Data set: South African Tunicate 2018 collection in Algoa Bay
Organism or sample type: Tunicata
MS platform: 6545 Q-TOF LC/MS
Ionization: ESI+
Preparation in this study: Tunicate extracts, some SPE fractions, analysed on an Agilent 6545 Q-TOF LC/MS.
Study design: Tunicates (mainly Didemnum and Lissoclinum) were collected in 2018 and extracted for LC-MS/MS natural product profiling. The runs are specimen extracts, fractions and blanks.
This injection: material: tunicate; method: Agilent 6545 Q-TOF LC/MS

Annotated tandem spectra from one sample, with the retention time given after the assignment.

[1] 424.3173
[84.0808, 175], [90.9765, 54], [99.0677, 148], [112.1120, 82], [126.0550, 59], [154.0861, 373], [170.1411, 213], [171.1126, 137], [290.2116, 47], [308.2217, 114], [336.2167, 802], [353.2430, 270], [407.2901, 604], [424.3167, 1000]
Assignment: Likely formula C23H41N3O4 ([M+H]+, ion C23H42N3O4+). RT 3.2 min.
Annotated peaks: 84.0808 = C5H10N+; 112.1120 = C7H14N+; 126.0550 = C6H8NO2+; 154.0861 = C8H12NO2+; 171.1126 = C8H15N2O2+; 290.2116 = C18H28NO2+; 308.2217 = C18H30NO3+; 336.2167 = C19H30NO4+ (loss of C4H12N2); 353.2430 = C19H33N2O4+ (loss of C4H9N); 407.2901 = C23H39N2O4+ (loss of NH3); 424.3167 = precursor

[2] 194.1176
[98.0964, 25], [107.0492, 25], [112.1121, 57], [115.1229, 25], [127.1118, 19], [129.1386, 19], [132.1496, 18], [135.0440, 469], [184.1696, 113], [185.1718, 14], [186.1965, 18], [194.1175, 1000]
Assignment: Likely formula C11H15NO2 ([M+H]+, ion C11H16NO2+). RT 3.1 min.
Annotated peaks: 98.0964 = C6H12N+ (loss of C5H4O2); 107.0492 = C7H7O+ (loss of C4H9NO); 112.1121 = C7H14N+ (loss of C4H2O2); 127.1118 = C8H15O+ (loss of C3HNO); 135.0440 = C8H7O2+ (loss of C3H9N); 194.1175 = precursor

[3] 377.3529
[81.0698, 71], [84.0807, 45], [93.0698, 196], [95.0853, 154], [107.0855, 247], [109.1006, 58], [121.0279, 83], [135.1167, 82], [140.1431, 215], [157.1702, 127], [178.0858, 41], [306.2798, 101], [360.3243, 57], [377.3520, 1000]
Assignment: Likely formula C24H44N2O ([M+H]+, ion C24H45N2O+). RT 3.2 min.
Annotated peaks: 81.0698 = C6H9+; 84.0807 = C5H10N+; 93.0698 = C7H9+; 95.0853 = C7H11+; 107.0855 = C8H11+; 109.1006 = C8H13+; 135.1167 = C10H15+; 140.1431 = C9H18N+; 157.1702 = C9H21N2+; 306.2798 = C20H36NO+ (loss of C4H9N); 360.3243 = C24H42NO+ (loss of NH3); 377.3520 = precursor

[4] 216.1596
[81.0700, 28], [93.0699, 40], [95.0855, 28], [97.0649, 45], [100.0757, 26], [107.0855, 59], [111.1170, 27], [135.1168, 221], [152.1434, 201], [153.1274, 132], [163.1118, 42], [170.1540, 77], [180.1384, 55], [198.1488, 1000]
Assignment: Likely formula C11H21NO3 ([M+H]+, ion C11H22NO3+). RT 3.1 min.
Candidates for C11H21NO3 [M+H]+, with the chance of each: 11-amino-11-oxoundecanoic acid, NC(=O)CCCCCCCCCC(=O)O (in silico) (0.19); 11-amino-2-oxoundecanoic acid, NCCCCCCCCCC(=O)C(=O)O (0.03); not listed (0.78)
Annotated peaks: 97.0649 = C6H9O+; 107.0855 = C8H11+; 135.1168 = C10H15+ (loss of CH7NO3); 152.1434 = C10H18N+ (loss of CH2O2 + H2O); 153.1274 = C10H17O+ (loss of CH5NO2); 163.1118 = C11H15O+ (loss of 2 H2O + NH3); 170.1540 = C10H20NO+ (loss of CH2O2); 180.1384 = C11H18NO+ (loss of 2 H2O); 198.1488 = C11H20NO2+ (loss of H2O)

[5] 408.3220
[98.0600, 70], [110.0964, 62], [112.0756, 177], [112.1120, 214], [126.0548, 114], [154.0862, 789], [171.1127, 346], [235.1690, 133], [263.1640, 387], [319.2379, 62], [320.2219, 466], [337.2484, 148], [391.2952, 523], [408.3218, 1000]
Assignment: Likely formula C23H41N3O3 ([M+H]+, ion C23H42N3O3+). RT 3.4 min.
Annotated peaks: 98.0600 = C5H8NO+; 110.0964 = C7H12N+; 112.0756 = C6H10NO+; 112.1120 = C7H14N+; 126.0548 = C6H8NO2+; 154.0862 = C8H12NO2+; 171.1127 = C8H15N2O2+; 235.1690 = C15H23O2+; 263.1640 = C16H23O3+; 319.2379 = C19H31N2O2+ (loss of C4H11NO); 320.2219 = C19H30NO3+ (loss of C4H12N2); 337.2484 = C19H33N2O3+ (loss of C4H9N); 391.2952 = C23H39N2O3+ (loss of NH3); 408.3218 = precursor

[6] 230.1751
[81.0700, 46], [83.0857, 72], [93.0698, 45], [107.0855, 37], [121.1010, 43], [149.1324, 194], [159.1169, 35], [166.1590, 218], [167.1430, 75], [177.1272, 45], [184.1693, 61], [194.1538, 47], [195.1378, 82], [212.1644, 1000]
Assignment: Likely formula C12H23NO3 ([M+H]+, ion C12H24NO3+). Class: Fatty Acyls. RT 3.4 min.
Candidates for C12H23NO3 [M+H]+, with the chance of each: 12-amino-12-oxododecanoic acid, NC(=O)CCCCCCCCCCC(=O)O (in silico) (0.21); not listed (0.79)
Annotated peaks: 81.0700 = C6H9+; 83.0857 = C6H11+; 93.0698 = C7H9+; 121.1010 = C9H13+; 149.1324 = C11H17+ (loss of CH7NO3); 166.1590 = C11H20N+ (loss of CH2O2 + H2O); 167.1430 = C11H19O+ (loss of CH5NO2); 177.1272 = C12H17O+ (loss of 2 H2O + NH3); 184.1693 = C11H22NO+ (loss of CH2O2); 194.1538 = C12H20NO+ (loss of 2 H2O); 195.1378 = C12H19O2+ (loss of H2O + NH3); 212.1644 = C12H22NO2+ (loss of H2O)

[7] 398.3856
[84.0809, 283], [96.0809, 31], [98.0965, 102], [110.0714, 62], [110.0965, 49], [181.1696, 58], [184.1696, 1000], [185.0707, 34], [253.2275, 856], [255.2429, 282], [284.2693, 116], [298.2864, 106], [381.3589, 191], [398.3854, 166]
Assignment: Likely formula C22H47N5O ([M+H]+, ion C22H48N5O+). RT 2.7 min.
Annotated peaks: 84.0809 = C5H10N+; 98.0965 = C6H12N+; 110.0714 = C5H8N3+; 110.0965 = C7H12N+; 181.1696 = C11H21N2+; 184.1696 = C11H22NO+; 253.2275 = C15H29N2O+; 255.2429 = C15H31N2O+; 284.2693 = C16H34N3O+; 298.2864 = C17H36N3O+; 381.3589 = C22H45N4O+ (loss of NH3); 398.3854 = precursor

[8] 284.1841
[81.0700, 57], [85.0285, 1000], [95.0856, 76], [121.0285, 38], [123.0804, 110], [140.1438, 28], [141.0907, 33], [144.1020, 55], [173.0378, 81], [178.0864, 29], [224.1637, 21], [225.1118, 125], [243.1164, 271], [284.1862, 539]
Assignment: CAR 8:2, C15H25NO4, [M+H]+; acylcarnitine by its class-specific fragments. RT 2.9 min.
Annotated peaks: 81.0700 = C6H9+; 85.0285 = C4H5O2+; 95.0856 = C7H11+; 123.0804 = C8H11O+; 144.1020 = C7H14NO2+; 225.1118 = C12H17O4+ (loss of C3H9N); 284.1862 = precursor

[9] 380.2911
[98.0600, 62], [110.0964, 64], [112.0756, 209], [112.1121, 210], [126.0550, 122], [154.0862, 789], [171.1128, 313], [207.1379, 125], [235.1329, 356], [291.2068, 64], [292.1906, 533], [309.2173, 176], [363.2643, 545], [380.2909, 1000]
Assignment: Likely formula C21H37N3O3 ([M+H]+, ion C21H38N3O3+). RT 3.0 min.
Annotated peaks: 98.0600 = C5H8NO+; 110.0964 = C7H12N+; 112.0756 = C6H10NO+; 112.1121 = C7H14N+; 126.0550 = C6H8NO2+; 154.0862 = C8H12NO2+; 171.1128 = C8H15N2O2+; 207.1379 = C13H19O2+; 235.1329 = C14H19O3+; 291.2068 = C17H27N2O2+ (loss of C4H11NO); 292.1906 = C17H26NO3+ (loss of C4H12N2); 309.2173 = C17H29N2O3+ (loss of C4H9N); 363.2643 = C21H35N2O3+ (loss of NH3); 380.2909 = precursor

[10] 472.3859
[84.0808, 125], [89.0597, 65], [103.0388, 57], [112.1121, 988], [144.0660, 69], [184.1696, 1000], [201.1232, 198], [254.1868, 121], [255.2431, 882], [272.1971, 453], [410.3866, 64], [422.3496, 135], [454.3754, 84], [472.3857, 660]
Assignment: Likely formula C24H49N5O4 ([M+H]+, ion C24H50N5O4+). RT 2.8 min.
Annotated peaks: 84.0808 = C5H10N+; 103.0388 = C4H7O3+; 112.1121 = C7H14N+; 144.0660 = C6H10NO3+; 184.1696 = C11H22NO+; 201.1232 = C9H17N2O3+; 254.1868 = C13H24N3O2+; 255.2431 = C15H31N2O+; 272.1971 = C13H26N3O3+; 410.3866 = C23H48N5O+ (loss of CH2O3); 422.3496 = C23H44N5O2+ (loss of CH6O2); 454.3754 = C24H48N5O3+ (loss of H2O); 472.3857 = precursor

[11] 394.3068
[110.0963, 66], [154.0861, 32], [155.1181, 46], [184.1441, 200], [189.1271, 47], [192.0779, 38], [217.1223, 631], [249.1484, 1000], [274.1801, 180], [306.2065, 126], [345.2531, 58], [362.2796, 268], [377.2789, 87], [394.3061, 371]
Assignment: Likely formula C22H39N3O3 ([M+H]+, ion C22H40N3O3+). RT 3.2 min.
Annotated peaks: 110.0963 = C7H12N+; 155.1181 = C8H15N2O+; 184.1441 = C9H18N3O+; 189.1271 = C13H17O+; 249.1484 = C15H21O3+; 306.2065 = C18H28NO3+ (loss of C4H12N2); 345.2531 = C21H33N2O2+ (loss of CH7NO); 362.2796 = C21H36N3O2+ (loss of CH4O); 377.2789 = C22H37N2O3+ (loss of NH3); 394.3061 = precursor

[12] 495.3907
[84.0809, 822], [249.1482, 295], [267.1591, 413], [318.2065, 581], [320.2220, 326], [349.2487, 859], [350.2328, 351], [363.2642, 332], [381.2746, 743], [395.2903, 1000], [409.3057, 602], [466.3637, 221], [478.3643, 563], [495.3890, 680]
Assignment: Ion formula C27H51N4O4+; adduct and structure open. RT 3.0 min.
Annotated peaks: 84.0809 = C5H10N+; 249.1482 = C15H21O3+; 320.2220 = C19H30NO3+; 349.2487 = C20H33N2O3+; 350.2328 = C20H32NO4+; 363.2642 = C21H35N2O3+; 381.2746 = C21H37N2O4+; 395.2903 = C22H39N2O4+; 409.3057 = C23H41N2O4+ (loss of C4H10N2); 466.3637 = C26H48N3O4+ (loss of CH3N); 478.3643 = C27H48N3O4+ (loss of NH3); 495.3890 = precursor

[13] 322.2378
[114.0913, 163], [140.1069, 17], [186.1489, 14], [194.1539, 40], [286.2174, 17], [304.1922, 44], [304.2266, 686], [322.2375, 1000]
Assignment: Likely formula C19H31NO3 ([M+H]+, ion C19H32NO3+). RT 3.2 min.
Annotated peaks: 114.0913 = C6H12NO+; 194.1539 = C12H20NO+; 304.2266 = C19H30NO2+ (loss of H2O); 322.2375 = precursor

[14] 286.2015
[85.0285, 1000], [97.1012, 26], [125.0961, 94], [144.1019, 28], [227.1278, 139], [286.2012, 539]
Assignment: Ion formula C15H28NO4+; adduct and structure open. Class: Fatty Acyls. RT 3.1 min.
Annotated peaks: 85.0285 = C4H5O2+; 125.0961 = C8H13O+; 227.1278 = C12H19O4+ (loss of C3H9N); 286.2012 = precursor

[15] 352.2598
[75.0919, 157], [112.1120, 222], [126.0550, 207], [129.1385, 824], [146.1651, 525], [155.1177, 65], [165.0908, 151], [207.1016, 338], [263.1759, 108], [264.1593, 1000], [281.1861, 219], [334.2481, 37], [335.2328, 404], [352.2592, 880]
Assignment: Likely formula C19H33N3O3 ([M+H]+, ion C19H34N3O3+). RT 2.7 min.
Annotated peaks: 75.0919 = C3H11N2+; 112.1120 = C7H14N+; 126.0550 = C6H8NO2+; 129.1385 = C7H17N2+; 146.1651 = C7H20N3+; 155.1177 = C8H15N2O+; 165.0908 = C10H13O2+; 207.1016 = C12H15O3+; 263.1759 = C15H23N2O2+ (loss of C4H11NO); 264.1593 = C15H22NO3+ (loss of C4H12N2); 281.1861 = C15H25N2O3+ (loss of C4H9N); 335.2328 = C19H31N2O3+ (loss of NH3); 352.2592 = precursor

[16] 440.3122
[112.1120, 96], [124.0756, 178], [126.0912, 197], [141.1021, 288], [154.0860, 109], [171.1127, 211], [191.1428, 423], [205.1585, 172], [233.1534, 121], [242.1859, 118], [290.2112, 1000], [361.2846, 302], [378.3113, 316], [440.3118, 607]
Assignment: Best ion formula, uncertain: C23H42N3O5+. RT 3.2 min.
Annotated peaks: 112.1120 = C7H14N+; 124.0756 = C7H10NO+; 126.0912 = C7H12NO+; 141.1021 = C7H13N2O+; 154.0860 = C8H12NO2+; 171.1127 = C8H15N2O2+; 191.1428 = C13H19O+; 205.1585 = C14H21O+; 233.1534 = C15H21O2+; 242.1859 = C12H24N3O2+; 290.2112 = C18H28NO2+; 361.2846 = C22H37N2O2+ (loss of CH5NO3); 378.3113 = C22H40N3O2+ (loss of CH2O3); 440.3118 = precursor

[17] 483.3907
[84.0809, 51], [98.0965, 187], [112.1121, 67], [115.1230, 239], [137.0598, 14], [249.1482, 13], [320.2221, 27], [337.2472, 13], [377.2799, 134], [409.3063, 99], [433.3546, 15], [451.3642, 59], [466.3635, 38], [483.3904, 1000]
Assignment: Likely formula C26H50N4O4 ([M+H]+, ion C26H51N4O4+). RT 3.0 min.
Annotated peaks: 84.0809 = C5H10N+; 98.0965 = C6H12N+; 112.1121 = C7H14N+; 115.1230 = C6H15N2+; 137.0598 = C8H9O2+; 249.1482 = C15H21O3+; 337.2472 = C19H33N2O3+; 409.3063 = C23H41N2O4+ (loss of C3H10N2); 433.3546 = C25H45N4O2+ (loss of CH6O2); 451.3642 = C25H47N4O3+ (loss of CH4O); 466.3635 = C26H48N3O4+ (loss of NH3); 483.3904 = precursor

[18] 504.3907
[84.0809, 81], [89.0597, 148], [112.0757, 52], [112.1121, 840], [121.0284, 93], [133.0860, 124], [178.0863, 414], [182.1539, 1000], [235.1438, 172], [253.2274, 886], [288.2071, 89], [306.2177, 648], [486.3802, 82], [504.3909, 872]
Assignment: Likely formula C28H49N5O3 ([M+H]+, ion C28H50N5O3+). Class: Benzene and substituted derivatives. RT 2.7 min.
Annotated peaks: 84.0809 = C5H10N+; 112.0757 = C6H10NO+; 112.1121 = C7H14N+; 121.0284 = C7H5O2+; 178.0863 = C10H12NO2+; 182.1539 = C11H20NO+; 235.1438 = C13H19N2O2+; 253.2274 = C15H29N2O+; 288.2071 = C17H26N3O+; 306.2177 = C17H28N3O2+; 486.3802 = C28H48N5O2+ (loss of H2O); 504.3909 = precursor

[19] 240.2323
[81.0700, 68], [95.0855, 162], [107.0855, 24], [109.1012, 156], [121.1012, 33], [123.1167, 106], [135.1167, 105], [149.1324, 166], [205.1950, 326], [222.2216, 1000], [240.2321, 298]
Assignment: Ion formula C15H30NO+; adduct and structure open. RT 3.4 min.
Annotated peaks: 81.0700 = C6H9+; 95.0855 = C7H11+; 109.1012 = C8H13+; 123.1167 = C9H15+; 205.1950 = C15H25+ (loss of H2O + NH3); 222.2216 = C15H28N+ (loss of H2O); 240.2321 = precursor

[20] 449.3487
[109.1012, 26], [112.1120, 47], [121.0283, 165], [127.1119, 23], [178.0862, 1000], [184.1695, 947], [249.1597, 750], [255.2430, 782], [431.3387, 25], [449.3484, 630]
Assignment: Likely formula C25H44N4O3 ([M+H]+, ion C25H45N4O3+). Class: Benzene and substituted derivatives. RT 2.8 min.
Candidates for C25H44N4O3 [M+H]+, with the chance of each: CCCCCCCC(=O)NCCCNCCCCNCCCNC(=O)c1ccc(O)cc1 (in silico) (0.23); not listed (0.77)
Annotated peaks: 112.1120 = C7H14N+; 121.0283 = C7H5O2+; 178.0862 = C10H12NO2+; 184.1695 = C11H22NO+; 249.1597 = C14H21N2O2+; 255.2430 = C15H31N2O+; 449.3484 = precursor

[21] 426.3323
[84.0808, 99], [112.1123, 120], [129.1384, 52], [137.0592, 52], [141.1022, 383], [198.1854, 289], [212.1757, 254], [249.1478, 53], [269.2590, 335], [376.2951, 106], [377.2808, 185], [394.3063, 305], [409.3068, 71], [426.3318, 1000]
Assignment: Best ion formula, uncertain: C23H44N3O4+. RT 3.0 min.
Annotated peaks: 84.0808 = C5H10N+; 112.1123 = C7H14N+; 129.1384 = C7H17N2+; 137.0592 = C8H9O2+; 141.1022 = C7H13N2O+; 198.1854 = C12H24NO+; 212.1757 = C11H22N3O+; 269.2590 = C16H33N2O+; 376.2951 = C22H38N3O2+ (loss of CH6O2); 377.2808 = C22H37N2O3+ (loss of CH7NO); 394.3063 = C22H40N3O3+ (loss of CH4O); 409.3068 = C23H41N2O4+ (loss of NH3); 426.3318 = precursor

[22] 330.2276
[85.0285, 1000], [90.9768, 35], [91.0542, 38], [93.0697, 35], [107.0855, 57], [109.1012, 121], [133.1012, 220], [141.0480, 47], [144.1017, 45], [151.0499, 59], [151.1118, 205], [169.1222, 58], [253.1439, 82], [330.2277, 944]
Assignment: Fragments are those of a acylcarnitine. Mass fits CAR 10:1;O, C17H31NO5, as [M+H]+. The places of the oxygens and of any double bond are not determined. RT 2.8 min.
Annotated peaks: 85.0285 = C4H5O2+; 107.0855 = C8H11+; 109.1012 = C8H13+; 133.1012 = C10H13+; 144.1017 = C7H14NO2+; 151.1118 = C10H15O+; 169.1222 = C10H17O2+; 253.1439 = C14H21O4+ (loss of C3H11NO); 330.2277 = precursor

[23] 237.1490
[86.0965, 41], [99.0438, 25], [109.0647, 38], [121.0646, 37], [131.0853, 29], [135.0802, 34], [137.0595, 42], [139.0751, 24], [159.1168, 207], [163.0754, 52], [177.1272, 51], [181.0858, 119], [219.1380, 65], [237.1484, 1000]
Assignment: The ion is best explained as C14H21O3+. RT 3.3 min.
Annotated peaks: 99.0438 = C5H7O2+; 109.0647 = C7H9O+; 121.0646 = C8H9O+; 131.0853 = C10H11+; 135.0802 = C9H11O+; 137.0595 = C8H9O2+; 139.0751 = C8H11O2+ (loss of C6H10O); 159.1168 = C12H15+ (loss of C2H6O3); 163.0754 = C10H11O2+ (loss of C4H10O); 177.1272 = C12H17O+ (loss of C2H4O2); 181.0858 = C10H13O3+ (loss of C4H8); 219.1380 = C14H19O2+ (loss of H2O); 237.1484 = precursor

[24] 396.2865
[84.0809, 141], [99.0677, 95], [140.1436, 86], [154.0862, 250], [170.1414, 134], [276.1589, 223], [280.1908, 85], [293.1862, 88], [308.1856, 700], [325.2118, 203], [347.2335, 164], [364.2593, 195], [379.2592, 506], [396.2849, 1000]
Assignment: Ion formula C21H38N3O4+; adduct and structure open. RT 2.8 min.
Annotated peaks: 84.0809 = C5H10N+; 140.1436 = C9H18N+; 154.0862 = C8H12NO2+; 280.1908 = C16H26NO3+; 293.1862 = C16H25N2O3+; 308.1856 = C17H26NO4+ (loss of C4H12N2); 325.2118 = C17H29N2O4+ (loss of C4H9N); 347.2335 = C20H31N2O3+ (loss of CH7NO); 364.2593 = C20H34N3O3+ (loss of CH4O); 379.2592 = C21H35N2O4+ (loss of NH3); 396.2849 = precursor

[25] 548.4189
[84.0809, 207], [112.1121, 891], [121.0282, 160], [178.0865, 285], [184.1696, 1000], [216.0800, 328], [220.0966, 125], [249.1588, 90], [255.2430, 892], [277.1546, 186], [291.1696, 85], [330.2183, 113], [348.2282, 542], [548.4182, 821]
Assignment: Likely formula C30H53N5O4 ([M+H]+, ion C30H54N5O4+). RT 3.0 min.
Annotated peaks: 84.0809 = C5H10N+; 112.1121 = C7H14N+; 121.0282 = C7H5O2+; 178.0865 = C10H12NO2+; 184.1696 = C11H22NO+; 216.0800 = C16H10N+; 220.0966 = C12H14NO3+; 249.1588 = C14H21N2O2+; 255.2430 = C15H31N2O+; 277.1546 = C15H21N2O3+; 291.1696 = C16H23N2O3+; 330.2183 = C19H28N3O2+; 348.2282 = C19H30N3O3+; 548.4182 = precursor

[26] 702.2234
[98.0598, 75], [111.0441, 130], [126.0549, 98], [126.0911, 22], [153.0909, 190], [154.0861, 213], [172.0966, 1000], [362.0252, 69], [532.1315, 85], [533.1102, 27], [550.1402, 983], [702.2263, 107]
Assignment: Precursor ion composition C30H40NO18+; no structure assigned. RT 3.5 min.
Annotated peaks: 111.0441 = C6H7O2+; 153.0909 = C9H13O2+; 154.0861 = C8H12NO2+; 172.0966 = C8H14NO3+; 532.1315 = C21H26NO15+; 550.1402 = C21H28NO16+; 702.2263 = precursor

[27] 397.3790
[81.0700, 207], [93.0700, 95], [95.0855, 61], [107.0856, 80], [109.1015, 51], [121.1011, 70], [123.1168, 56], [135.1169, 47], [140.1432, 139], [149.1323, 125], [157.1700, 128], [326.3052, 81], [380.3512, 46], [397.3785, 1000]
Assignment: Likely formula C24H48N2O2 ([M+H]+, ion C24H49N2O2+). Class: Prenol lipids. RT 2.8 min.
Annotated peaks: 81.0700 = C6H9+; 93.0700 = C7H9+; 95.0855 = C7H11+; 107.0856 = C8H11+; 109.1015 = C8H13+; 121.1011 = C9H13+; 123.1168 = C9H15+; 135.1169 = C10H15+; 140.1432 = C9H18N+; 149.1323 = C11H17+; 157.1700 = C9H21N2+; 326.3052 = C20H40NO2+ (loss of C4H9N); 380.3512 = C24H46NO2+ (loss of NH3); 397.3785 = precursor

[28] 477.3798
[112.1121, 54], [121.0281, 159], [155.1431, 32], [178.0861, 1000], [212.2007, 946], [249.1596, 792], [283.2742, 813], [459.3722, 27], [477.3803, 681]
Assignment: Likely formula C27H48N4O3 ([M+H]+, ion C27H49N4O3+). Class: Benzene and substituted derivatives. RT 3.3 min.
Candidates for C27H48N4O3 [M+H]+, with the chance of each: CCCCCCCCCC(=O)NCCCNCCCCNCCCNC(=O)c1ccc(O)cc1 (in silico) (0.22); not listed (0.78)
Annotated peaks: 112.1121 = C7H14N+; 121.0281 = C7H5O2+; 178.0861 = C10H12NO2+; 212.2007 = C13H26NO+; 249.1596 = C14H21N2O2+; 283.2742 = C17H35N2O+; 477.3803 = precursor

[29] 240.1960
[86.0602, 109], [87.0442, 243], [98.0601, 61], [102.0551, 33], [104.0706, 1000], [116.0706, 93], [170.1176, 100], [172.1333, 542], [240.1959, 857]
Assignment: Likely formula C14H25NO2 ([M+H]+, ion C14H26NO2+). RT 2.8 min.
Candidates for C14H25NO2 [M+H]+, with the chance of each: CC(C)=CCN(CC=C(C)C)CCCC(=O)O (in silico) (0.11); not listed (0.89)
Annotated peaks: 86.0602 = C4H8NO+; 87.0442 = C4H7O2+; 98.0601 = C5H8NO+; 104.0706 = C4H10NO2+; 116.0706 = C5H10NO2+; 170.1176 = C9H16NO2+ (loss of C5H10); 172.1333 = C9H18NO2+ (loss of C5H8); 240.1959 = precursor

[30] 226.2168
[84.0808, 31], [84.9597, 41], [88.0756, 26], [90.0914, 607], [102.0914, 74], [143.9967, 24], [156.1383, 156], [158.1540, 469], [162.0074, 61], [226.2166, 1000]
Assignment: Ion formula C14H28NO+; adduct and structure open. RT 2.7 min.
Annotated peaks: 84.0808 = C5H10N+; 88.0756 = C4H10NO+; 90.0914 = C4H12NO+; 102.0914 = C5H12NO+; 156.1383 = C9H18NO+ (loss of C5H10); 158.1540 = C9H20NO+ (loss of C5H8); 226.2166 = precursor

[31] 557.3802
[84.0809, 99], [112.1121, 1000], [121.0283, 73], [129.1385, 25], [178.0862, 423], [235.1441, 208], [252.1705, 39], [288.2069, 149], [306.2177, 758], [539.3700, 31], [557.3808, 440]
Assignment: Likely formula C30H48N6O4 ([M+H]+, ion C30H49N6O4+). Class: Benzene and substituted derivatives. RT 2.9 min.
Candidates for C30H48N6O4 [M+H]+, with the chance of each: O=C(NCCCNCCCNCCCCNCCCNCCCNC(=O)c1ccccc1O)c1ccccc1O (in silico) (0.15); O=C(NCCCNCCCNCCCCNCCCNCCCNC(=O)c1ccc(O)cc1)c1ccc(O)cc1 (in silico) (0.05); not listed (0.80)
Annotated peaks: 84.0809 = C5H10N+; 112.1121 = C7H14N+; 121.0283 = C7H5O2+; 178.0862 = C10H12NO2+; 235.1441 = C13H19N2O2+; 288.2069 = C17H26N3O+; 306.2177 = C17H28N3O2+; 557.3808 = precursor

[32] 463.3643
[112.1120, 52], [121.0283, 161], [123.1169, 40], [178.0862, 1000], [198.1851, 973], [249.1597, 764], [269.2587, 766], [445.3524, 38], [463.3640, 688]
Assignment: Likely formula C26H46N4O3 ([M+H]+, ion C26H47N4O3+). Class: Benzene and substituted derivatives. RT 3.0 min.
Candidates for C26H46N4O3 [M+H]+, with the chance of each: CCCCCCCCC(=O)NCCCNCCCCNCCCNC(=O)c1ccc(O)cc1 (in silico) (0.13); not listed (0.87)
Annotated peaks: 112.1120 = C7H14N+; 121.0283 = C7H5O2+; 123.1169 = C9H15+; 178.0862 = C10H12NO2+; 198.1851 = C12H24NO+; 249.1597 = C14H21N2O2+; 269.2587 = C16H33N2O+; 463.3640 = precursor
